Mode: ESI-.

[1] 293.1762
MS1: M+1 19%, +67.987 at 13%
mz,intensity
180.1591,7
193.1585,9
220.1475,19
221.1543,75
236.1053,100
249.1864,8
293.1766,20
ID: C17H25O4-; most likely C17H26O4 as [M-H]-. No structure assigned. Confidence 0.98. Retention 450 s. Collision energy 25.
Structure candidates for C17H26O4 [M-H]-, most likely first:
CC(C)(C)C1=CC(O)(CCC(=O)O)C=C(C(C)(C)C)C1=O (36%)
CCOC(=O)C1=CC(O)(C(C)(C)C)C(=O)C(C(C)(C)C)=C1 (4%)
(3,5-ditert-butyl-4-hydroxyphenyl) 3-hydroxypropanoate, CC(C)(C)c1cc(OC(=O)CCO)cc(C(C)(C)C)c1O (4%)
not listed (56%)
Annotated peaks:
220.1475: C14H20O2-•
221.1543: C14H21O2- (C3H4O2 lost)
236.1053: C13H16O4-•
249.1864: C16H25O2- (CO2 lost)
293.1766: C17H25O4- (precursor)

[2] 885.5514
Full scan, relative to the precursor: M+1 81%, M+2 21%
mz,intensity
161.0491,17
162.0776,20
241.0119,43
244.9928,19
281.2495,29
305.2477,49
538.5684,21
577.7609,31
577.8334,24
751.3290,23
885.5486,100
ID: phosphatidylinositol; PI 18:1_20:3; C47H83O13P; [M-H]-. Retention 468 s. Collision energy 25.
Annotated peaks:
241.0119: C6H10O8P-
305.2477: C20H33O2-
885.5486: C47H82O13P- (precursor)

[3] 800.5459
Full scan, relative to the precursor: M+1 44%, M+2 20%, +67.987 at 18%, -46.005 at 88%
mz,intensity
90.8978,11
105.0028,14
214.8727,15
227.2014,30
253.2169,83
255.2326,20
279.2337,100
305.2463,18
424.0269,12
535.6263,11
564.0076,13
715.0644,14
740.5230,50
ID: [M+HCOO]- of PC 16:1_18:2, C42H78NO8P (rule-based lipid annotation). Retention 462 s. Collision energy 25.
Annotated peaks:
227.2014: C14H27O2-
253.2169: C16H29O2-
255.2326: C16H31O2-
279.2337: C18H31O2-
740.5230: C41H75NO8P- (C2H4O2 lost)

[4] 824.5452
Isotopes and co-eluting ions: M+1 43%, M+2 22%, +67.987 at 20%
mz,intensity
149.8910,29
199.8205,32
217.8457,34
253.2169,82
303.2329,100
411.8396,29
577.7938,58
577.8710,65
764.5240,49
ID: Level 3: PC 16:1_20:4 | C44H78NO8P | [M+HCOO]-. Retention 443 s. Collision energy 25.
Annotated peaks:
253.2169: C16H29O2-
303.2329: C20H31O2-
764.5240: C43H75NO8P- (C2H4O2 lost)

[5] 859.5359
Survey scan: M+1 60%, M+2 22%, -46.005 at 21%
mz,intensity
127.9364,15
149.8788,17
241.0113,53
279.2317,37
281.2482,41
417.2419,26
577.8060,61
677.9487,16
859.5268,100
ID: Head-group and chain ions give phosphatidylinositol: PI 18:1_18:2, C45H81O13P, [M-H]-. Retention 440 s. Collision energy 25.
Annotated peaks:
241.0113: C6H10O8P-
281.2482: C18H33O2-
417.2419: C21H38O6P-
859.5268: C45H80O13P- (precursor)

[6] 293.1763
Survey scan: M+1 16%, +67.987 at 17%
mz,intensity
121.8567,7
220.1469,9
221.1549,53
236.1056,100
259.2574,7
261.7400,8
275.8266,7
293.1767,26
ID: C17H25O4-; most likely C17H26O4 as [M-H]-. No structure assigned. Confidence 0.97. Retention 443 s. Collision energy 25.
Structure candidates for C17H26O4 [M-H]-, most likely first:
CC(C)(C)C1=CC(O)(CCC(=O)O)C=C(C(C)(C)C)C1=O (36%)
CCOC(=O)C1=CC(O)(C(C)(C)C)C(=O)C(C(C)(C)C)=C1 (4%)
(3,5-ditert-butyl-4-hydroxyphenyl) 3-hydroxypropanoate, CC(C)(C)c1cc(OC(=O)CCO)cc(C(C)(C)C)c1O (4%)
not listed (56%)
Annotated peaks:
221.1549: C14H21O2- (C3H4O2 lost)
236.1056: C13H16O4-•
293.1767: C17H25O4- (precursor)

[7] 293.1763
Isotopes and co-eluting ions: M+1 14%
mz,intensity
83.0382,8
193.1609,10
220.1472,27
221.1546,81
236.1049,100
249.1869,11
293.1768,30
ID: C17H25O4-; most likely C17H26O4 as [M-H]-. No structure assigned. Confidence 0.97. Retention 459 s. Collision energy 25.
Structure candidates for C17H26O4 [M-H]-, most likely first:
CC(C)(C)C1=CC(O)(CCC(=O)O)C=C(C(C)(C)C)C1=O (36%)
CCOC(=O)C1=CC(O)(C(C)(C)C)C(=O)C(C(C)(C)C)=C1 (4%)
(3,5-ditert-butyl-4-hydroxyphenyl) 3-hydroxypropanoate, CC(C)(C)c1cc(OC(=O)CCO)cc(C(C)(C)C)c1O (4%)
not listed (56%)
Annotated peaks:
220.1472: C14H20O2-•
221.1546: C14H21O2- (C3H4O2 lost)
236.1049: C13H16O4-•
249.1869: C16H25O2- (CO2 lost)
293.1768: C17H25O4- (precursor)

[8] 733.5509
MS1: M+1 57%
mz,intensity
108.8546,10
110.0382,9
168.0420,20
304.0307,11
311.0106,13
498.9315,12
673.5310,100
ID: SM 33:1;O2, C38H77N2O6P, [M+HCOO]-; sphingomyelin by its class-specific fragments. Retention 457 s. Collision energy 25.
Annotated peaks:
168.0420: C8H8O4-•

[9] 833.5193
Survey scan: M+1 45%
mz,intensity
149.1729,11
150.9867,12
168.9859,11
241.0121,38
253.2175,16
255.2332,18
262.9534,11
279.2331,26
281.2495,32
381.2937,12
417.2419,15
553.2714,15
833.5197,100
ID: Lipid: PI 34:2 (C43H79O13P, [M-H]-). Retention 435 s. Collision energy 25.
Annotated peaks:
241.0121: C6H10O8P-
253.2175: C16H29O2-
255.2332: C16H31O2-
279.2331: C18H31O2-
417.2419: C21H38O6P-
833.5197: C43H78O13P- (precursor)

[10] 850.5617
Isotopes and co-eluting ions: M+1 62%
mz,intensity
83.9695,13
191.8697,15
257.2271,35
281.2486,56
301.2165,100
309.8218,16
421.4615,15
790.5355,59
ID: Lipid: PC 18:1_20:5 (C46H80NO8P, [M+HCOO]-). Retention 475 s. Collision energy 25.
Annotated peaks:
257.2271: C19H29-
281.2486: C18H33O2-
301.2165: C20H29O2-

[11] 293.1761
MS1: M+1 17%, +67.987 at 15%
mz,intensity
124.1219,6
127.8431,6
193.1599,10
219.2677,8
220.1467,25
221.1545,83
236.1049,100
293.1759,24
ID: Ion formula C17H25O4-; adduct and structure open. Confidence 1.00. Retention 467 s. Collision energy 25.
Annotated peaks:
193.1599: C13H21O- (C4H4O3 lost)
220.1467: C14H20O2-•
221.1545: C14H21O2- (C3H4O2 lost)
236.1049: C13H16O4-•
293.1759: C17H25O4- (precursor)

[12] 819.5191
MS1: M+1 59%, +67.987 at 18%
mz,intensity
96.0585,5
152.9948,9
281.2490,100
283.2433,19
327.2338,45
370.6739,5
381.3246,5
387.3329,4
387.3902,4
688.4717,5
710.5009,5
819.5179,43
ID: PG 18:1_22:6, C46H77O10P, [M-H]-; phosphatidylglycerol (or its isomer BMP) by its class-specific fragments. Retention 410 s. Collision energy 25.
Annotated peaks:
152.9948: C3H6O5P-
281.2490: C18H33O2-
283.2433: C21H31-
327.2338: C22H31O2-
819.5179: C46H76O10P- (precursor)

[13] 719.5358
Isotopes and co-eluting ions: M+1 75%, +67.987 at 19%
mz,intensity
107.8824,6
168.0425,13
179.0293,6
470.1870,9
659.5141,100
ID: Level 3: SM 32:1;O2 | C37H75N2O6P | [M+HCOO]-. Retention 419 s. Collision energy 25.
Annotated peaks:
168.0425: C4H11NO4P-
659.5141: C36H72N2O6P- (C2H4O2 lost)

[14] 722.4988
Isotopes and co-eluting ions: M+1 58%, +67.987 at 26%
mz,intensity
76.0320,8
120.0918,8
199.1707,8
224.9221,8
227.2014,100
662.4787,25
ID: Fragments are those of a phosphatidylcholine. Mass fits PC 14:0_14:0, C36H72NO8P, as [M+HCOO]-. The spectrum gives chain length, not branching or attachment site. Retention 432 s. Collision energy 25.
Annotated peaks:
199.1707: C12H23O2-
227.2014: C14H27O2-

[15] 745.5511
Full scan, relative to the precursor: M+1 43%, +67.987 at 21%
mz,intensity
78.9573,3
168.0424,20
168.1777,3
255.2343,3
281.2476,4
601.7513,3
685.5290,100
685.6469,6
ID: sphingomyelin; SM 34:2;O2; C39H77N2O6P; [M+HCOO]-. Retention 429 s. Collision energy 25.
Annotated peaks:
168.0424: C4H11NO4P-
281.2476: C18H33O2-
685.5290: C38H74N2O6P- (C2H4O2 lost)

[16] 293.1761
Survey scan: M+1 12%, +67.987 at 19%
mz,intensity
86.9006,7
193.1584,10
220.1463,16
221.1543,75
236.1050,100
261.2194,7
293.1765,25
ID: Ion formula C17H25O4-; adduct and structure open. Confidence 1.00. Retention 427 s. Collision energy 25.
Annotated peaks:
220.1463: C14H20O2-•
221.1543: C14H21O2- (C3H4O2 lost)
236.1050: C13H16O4-•
293.1765: C17H25O4- (precursor)

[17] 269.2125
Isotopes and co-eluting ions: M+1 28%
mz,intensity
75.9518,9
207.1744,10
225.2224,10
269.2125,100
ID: Ion formula C16H29O3-; adduct and structure open. Confidence 0.93. Retention 411 s. Collision energy 25.
Structure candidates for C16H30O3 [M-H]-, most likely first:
3-oxopalmitic acid, CCCCCCCCCCCCCC(=O)CC(=O)O (22%)
not listed (78%)
Annotated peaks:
207.1744: C14H23O- (C2H6O2 lost)
225.2224: C15H29O- (CO2 lost)
269.2125: C16H29O3- (precursor)

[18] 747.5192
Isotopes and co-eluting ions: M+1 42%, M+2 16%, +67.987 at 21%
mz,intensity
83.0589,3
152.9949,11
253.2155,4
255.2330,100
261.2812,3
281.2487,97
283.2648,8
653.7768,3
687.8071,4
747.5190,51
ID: [M-H]- of PG 16:0_18:1, C40H77O10P (rule-based lipid annotation). Retention 470 s. Collision energy 25.
Annotated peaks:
152.9949: C3H6O5P-
255.2330: C16H31O2-
281.2487: C18H33O2-
283.2648: C18H35O2-
747.5190: C40H76O10P- (precursor)

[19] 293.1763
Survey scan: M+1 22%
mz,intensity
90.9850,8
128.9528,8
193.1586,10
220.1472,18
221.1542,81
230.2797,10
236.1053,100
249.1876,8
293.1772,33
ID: C17H25O4-; most likely C17H26O4 as [M-H]-. No structure assigned. Confidence 0.97. Retention 410 s. Collision energy 25.
Structure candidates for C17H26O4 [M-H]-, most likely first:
CC(C)(C)C1=CC(O)(CCC(=O)O)C=C(C(C)(C)C)C1=O (36%)
CCOC(=O)C1=CC(O)(C(C)(C)C)C(=O)C(C(C)(C)C)=C1 (4%)
(3,5-ditert-butyl-4-hydroxyphenyl) 3-hydroxypropanoate, CC(C)(C)c1cc(OC(=O)CCO)cc(C(C)(C)C)c1O (4%)
not listed (56%)
Annotated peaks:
220.1472: C14H20O2-•
221.1542: C14H21O2- (C3H4O2 lost)
236.1053: C13H16O4-•
293.1772: C17H25O4- (precursor)

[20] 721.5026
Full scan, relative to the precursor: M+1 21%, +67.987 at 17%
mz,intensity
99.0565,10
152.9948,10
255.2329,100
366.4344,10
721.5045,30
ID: Tentative composition C38H74O10P-. Retention 461 s. Collision energy 25.
Annotated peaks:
255.2329: C16H31O2-
721.5045: C38H74O10P- (precursor)

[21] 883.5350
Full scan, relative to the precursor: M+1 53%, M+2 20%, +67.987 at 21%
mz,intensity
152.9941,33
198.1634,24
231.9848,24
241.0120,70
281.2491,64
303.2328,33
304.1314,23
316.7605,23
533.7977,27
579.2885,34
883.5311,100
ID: phosphatidylinositol; PI 18:1_20:4; C47H81O13P; [M-H]-. Retention 444 s. Collision energy 25.
Annotated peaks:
241.0120: C6H10O8P-
281.2491: C18H33O2-
303.2328: C20H31O2-
304.1314: C17H20O5-•
883.5311: C47H80O13P- (precursor)

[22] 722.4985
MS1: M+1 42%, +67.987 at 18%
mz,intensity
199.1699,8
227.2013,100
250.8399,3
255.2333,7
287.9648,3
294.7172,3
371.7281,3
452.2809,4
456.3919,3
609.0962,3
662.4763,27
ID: Fragments are those of a phosphatidylcholine. Mass fits PC 14:0_14:0, C36H72NO8P, as [M+HCOO]-. Retention 426 s. Collision energy 25.
Annotated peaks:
199.1699: C12H23O2-
227.2013: C14H27O2-
255.2333: C16H31O2-
662.4763: C35H69NO8P- (C2H4O2 lost)

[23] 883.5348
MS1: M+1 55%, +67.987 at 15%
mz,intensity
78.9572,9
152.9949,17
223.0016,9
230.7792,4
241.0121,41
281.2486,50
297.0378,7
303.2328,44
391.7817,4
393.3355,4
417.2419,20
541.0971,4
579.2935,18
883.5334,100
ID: phosphatidylinositol; PI 18:1_20:4; C47H81O13P; [M-H]-. Retention 437 s. Collision energy 25.
Annotated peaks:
152.9949: C3H6O5P-
223.0016: C6H8O7P-
241.0121: C6H10O8P-
281.2486: C18H33O2-
297.0378: C9H14O9P-
303.2328: C20H31O2-
417.2419: C21H38O6P-
579.2935: C27H48O11P-
883.5334: C47H80O13P- (precursor)

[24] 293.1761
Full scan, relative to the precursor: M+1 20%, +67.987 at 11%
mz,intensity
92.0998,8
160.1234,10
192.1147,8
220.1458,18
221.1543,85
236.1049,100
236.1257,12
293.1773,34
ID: C17H25O4-; most likely C17H26O4 as [M-H]-. No structure assigned. Confidence 0.97. Retention 419 s. Collision energy 25.
Structure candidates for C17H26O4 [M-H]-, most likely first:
CC(C)(C)C1=CC(O)(CCC(=O)O)C=C(C(C)(C)C)C1=O (36%)
CCOC(=O)C1=CC(O)(C(C)(C)C)C(=O)C(C(C)(C)C)=C1 (4%)
(3,5-ditert-butyl-4-hydroxyphenyl) 3-hydroxypropanoate, CC(C)(C)c1cc(OC(=O)CCO)cc(C(C)(C)C)c1O (4%)
not listed (56%)
Annotated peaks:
221.1543: C14H21O2- (C3H4O2 lost)
236.1049: C13H16O4-•
293.1773: C17H25O4- (precursor)

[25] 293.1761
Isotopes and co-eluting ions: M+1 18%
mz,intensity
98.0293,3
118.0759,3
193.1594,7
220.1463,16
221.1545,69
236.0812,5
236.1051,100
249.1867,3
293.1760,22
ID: Ion formula C17H25O4-; adduct and structure open. Confidence 1.00. Retention 474 s. Collision energy 25.
Annotated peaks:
193.1594: C13H21O- (C4H4O3 lost)
220.1463: C14H20O2-•
221.1545: C14H21O2- (C3H4O2 lost)
236.1051: C13H16O4-•
293.1760: C17H25O4- (precursor)

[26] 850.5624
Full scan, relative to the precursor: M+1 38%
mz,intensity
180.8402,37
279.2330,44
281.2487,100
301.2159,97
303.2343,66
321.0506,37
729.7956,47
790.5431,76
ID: Level 3: PC 38:6 | C46H80NO8P | [M+HCOO]-. Retention 459 s. Collision energy 25.
Annotated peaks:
279.2330: C18H31O2-
281.2487: C18H33O2-

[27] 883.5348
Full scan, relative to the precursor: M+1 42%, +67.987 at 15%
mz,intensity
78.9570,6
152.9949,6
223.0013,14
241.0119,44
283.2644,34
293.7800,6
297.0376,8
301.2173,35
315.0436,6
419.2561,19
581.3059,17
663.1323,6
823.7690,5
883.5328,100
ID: Head-group and chain ions give phosphatidylinositol: PI 18:0_20:5, C47H81O13P, [M-H]-. Retention 452 s. Collision energy 25.
Annotated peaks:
152.9949: C3H6O5P-
223.0013: C6H8O7P-
241.0119: C6H10O8P-
283.2644: C18H35O2-
297.0376: C9H14O9P-
301.2173: C20H29O2-
315.0436: C16H12O5P-
419.2561: C21H40O6P-
883.5328: C47H80O13P- (precursor)

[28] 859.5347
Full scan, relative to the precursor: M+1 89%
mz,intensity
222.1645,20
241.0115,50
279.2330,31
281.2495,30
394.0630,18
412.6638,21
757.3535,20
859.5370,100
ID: PI 18:1_18:2, C45H81O13P, [M-H]-; phosphatidylinositol by its class-specific fragments. Retention 448 s. Collision energy 25.
Annotated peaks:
241.0115: C6H10O8P-
279.2330: C18H31O2-
281.2495: C18H33O2-
859.5370: C45H80O13P- (precursor)

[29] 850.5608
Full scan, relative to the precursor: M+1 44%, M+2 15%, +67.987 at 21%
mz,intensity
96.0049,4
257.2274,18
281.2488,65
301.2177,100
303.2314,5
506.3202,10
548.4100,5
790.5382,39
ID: Lipid: PC 18:1_20:5 (C46H80NO8P, [M+HCOO]-). Chain lengths come from the fragments; sn-positions and double-bond positions are open. Retention 467 s. Collision energy 25.
Annotated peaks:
257.2274: C19H29-
281.2488: C18H33O2-
301.2177: C20H29O2-
790.5382: C45H77NO8P- (C2H4O2 lost)

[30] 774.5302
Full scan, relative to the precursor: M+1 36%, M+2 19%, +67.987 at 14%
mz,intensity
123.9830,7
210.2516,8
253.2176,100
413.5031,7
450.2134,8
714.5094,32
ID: Level 3: PC 16:1_16:1 | C40H76NO8P | [M+HCOO]-. Retention 439 s. Collision energy 25.
Annotated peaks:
253.2176: C16H29O2-
714.5094: C39H73NO8P- (C2H4O2 lost)

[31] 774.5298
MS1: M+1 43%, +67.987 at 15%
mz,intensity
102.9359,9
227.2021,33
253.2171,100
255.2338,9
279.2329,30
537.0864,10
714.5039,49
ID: phosphatidylcholine; PC 16:1_16:1; C40H76NO8P; [M+HCOO]-. Retention 455 s. Collision energy 25.
Annotated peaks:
227.2021: C14H27O2-
253.2171: C16H29O2-
255.2338: C16H31O2-
279.2329: C18H31O2-

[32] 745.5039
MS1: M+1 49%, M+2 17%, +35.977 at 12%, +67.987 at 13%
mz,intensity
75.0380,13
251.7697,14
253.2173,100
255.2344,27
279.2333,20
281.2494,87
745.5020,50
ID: C40H74O10P-; most likely C40H75O10P as [M-H]-. No structure assigned. Class: Glycerophospholipids. Confidence 0.95. Retention 412 s. Collision energy 25.
Annotated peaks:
253.2173: C16H29O2-
279.2333: C18H31O2-
281.2494: C18H33O2-
745.5020: C40H74O10P- (precursor)

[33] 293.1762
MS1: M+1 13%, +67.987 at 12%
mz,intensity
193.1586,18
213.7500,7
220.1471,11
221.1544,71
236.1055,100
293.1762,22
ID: C17H25O4-; most likely C17H26O4 as [M-H]-. No structure assigned. Confidence 0.99. Retention 434 s. Collision energy 25.
Structure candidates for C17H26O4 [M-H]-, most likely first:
CC(C)(C)C1=CC(O)(CCC(=O)O)C=C(C(C)(C)C)C1=O (5%)
CCOC(=O)C1=CC(O)(C(C)(C)C)C(=O)C(C(C)(C)C)=C1 (4%)
CCOC(=O)c1cc(O)c(C(C)(C)C)c(C(C)(C)C)c1O (in silico) (4%)
not listed (87%)
Annotated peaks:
220.1471: C14H20O2-•
221.1544: C14H21O2- (C3H4O2 lost)
236.1055: C13H16O4-•
293.1762: C17H25O4- (precursor)

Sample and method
Organism or sample type: Homo sapiens
Mass spectrometer: Thermo Q Exactive Orbitrap
Sample: blank or medium control
Genotype: control shRNA (shNC)
Method: negative ion mode
Material: renal cancer cells
Medium: DMEM with 10% fetal bovine serum
Extract: methanol-chloroform lipid extraction
Strain: RCC4
Dataset: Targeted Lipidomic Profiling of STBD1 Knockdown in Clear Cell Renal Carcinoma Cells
